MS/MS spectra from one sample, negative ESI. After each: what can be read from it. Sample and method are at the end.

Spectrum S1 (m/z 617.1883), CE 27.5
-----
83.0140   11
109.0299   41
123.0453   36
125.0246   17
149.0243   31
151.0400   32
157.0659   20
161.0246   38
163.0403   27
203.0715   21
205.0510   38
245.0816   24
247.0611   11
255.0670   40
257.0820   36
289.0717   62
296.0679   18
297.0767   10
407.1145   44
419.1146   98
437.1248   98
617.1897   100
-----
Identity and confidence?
C30H33O14-; most likely C30H34O14 as [M-H]-. No structure assigned.
Fragment ions: 83.0140 C4H3O2-; 109.0299 C6H5O2-; 123.0453 C7H7O2-; 125.0246 C6H5O3-; 149.0243 C8H5O3-; 151.0400 C8H7O3-; 157.0659 C11H9O-; 161.0246 C9H5O3-; 163.0403 C9H7O3-; 203.0715 C12H11O3-; 205.0510 C11H9O4-; 245.0816 C14H13O4-; 247.0611 C13H11O5-; 255.0670 C15H11O4-; 257.0820 C15H13O4-; 289.0717 C15H13O6-; 297.0767 C17H13O5-; 407.1145 C23H19O7-; 419.1146 C24H19O7-; 437.1248 C24H21O8-; 617.1897 precursor

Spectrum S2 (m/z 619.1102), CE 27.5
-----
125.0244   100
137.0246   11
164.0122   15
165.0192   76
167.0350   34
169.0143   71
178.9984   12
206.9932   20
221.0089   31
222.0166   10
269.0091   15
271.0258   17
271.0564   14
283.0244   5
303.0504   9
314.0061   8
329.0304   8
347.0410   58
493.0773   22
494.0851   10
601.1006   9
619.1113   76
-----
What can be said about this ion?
C31H23O14-; most likely C31H24O14 as [M-H]-. No structure assigned.
Fragment ions: 125.0244 C6H5O3-; 137.0246 C7H5O3-; 165.0192 C8H5O4-; 167.0350 C8H7O4-; 169.0143 C7H5O5-; 222.0166 C10H6O6-•; 303.0504 C15H11O7-; 329.0304 C16H9O8-; 347.0410 C16H11O9-; 493.0773 C25H17O11-; 494.0851 C25H18O11-•; 601.1006 C31H21O13- (loss of H2O); 619.1113 precursor

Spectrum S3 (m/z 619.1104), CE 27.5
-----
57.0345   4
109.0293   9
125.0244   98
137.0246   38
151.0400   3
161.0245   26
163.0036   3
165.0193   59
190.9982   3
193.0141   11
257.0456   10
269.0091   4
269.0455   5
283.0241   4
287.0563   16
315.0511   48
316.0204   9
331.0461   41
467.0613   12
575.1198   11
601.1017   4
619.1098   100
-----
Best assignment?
C31H23O14-; most likely C31H24O14 as [M-H]-. No structure assigned.
Fragment ions: 109.0293 C6H5O2-; 125.0244 C6H5O3-; 137.0246 C7H5O3-; 161.0245 C9H5O3-; 165.0193 C8H5O4-; 193.0141 C9H5O5-; 257.0456 C14H9O5-; 269.0455 C15H9O5-; 287.0563 C15H11O6-; 315.0511 C16H11O7-; 331.0461 C16H11O8-; 467.0613 C23H15O11-; 575.1198 C30H23O12- (loss of CO2); 619.1098 precursor

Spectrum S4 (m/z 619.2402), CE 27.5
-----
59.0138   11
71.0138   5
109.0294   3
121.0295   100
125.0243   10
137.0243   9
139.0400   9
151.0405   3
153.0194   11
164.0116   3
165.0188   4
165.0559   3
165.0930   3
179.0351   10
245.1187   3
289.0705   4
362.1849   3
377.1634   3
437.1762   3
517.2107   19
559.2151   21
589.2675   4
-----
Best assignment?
Ion formula C31H39O13-; adduct and structure open.
Fragment ions: 59.0138 C2H3O2-; 71.0138 C3H3O2-; 121.0295 C7H5O2-; 125.0243 C6H5O3-; 137.0243 C7H5O3-; 139.0400 C7H7O3-; 153.0194 C7H5O4-; 165.0188 C8H5O4-; 179.0351 C9H7O4-

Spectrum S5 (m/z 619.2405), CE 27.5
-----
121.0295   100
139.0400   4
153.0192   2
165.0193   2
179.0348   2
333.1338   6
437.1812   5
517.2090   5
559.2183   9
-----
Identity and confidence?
Ion formula C31H39O13-; adduct and structure open.
Fragment ions: 121.0295 C7H5O2-; 333.1338 C18H21O6-; 437.1812 C22H29O9-; 517.2090 C27H33O10-; 559.2183 C29H35O11- (loss of C2H4O2)

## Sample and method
Organism listed for the study: Taxus wallichiana var. chinensis
Instrument: Q Exactive
Data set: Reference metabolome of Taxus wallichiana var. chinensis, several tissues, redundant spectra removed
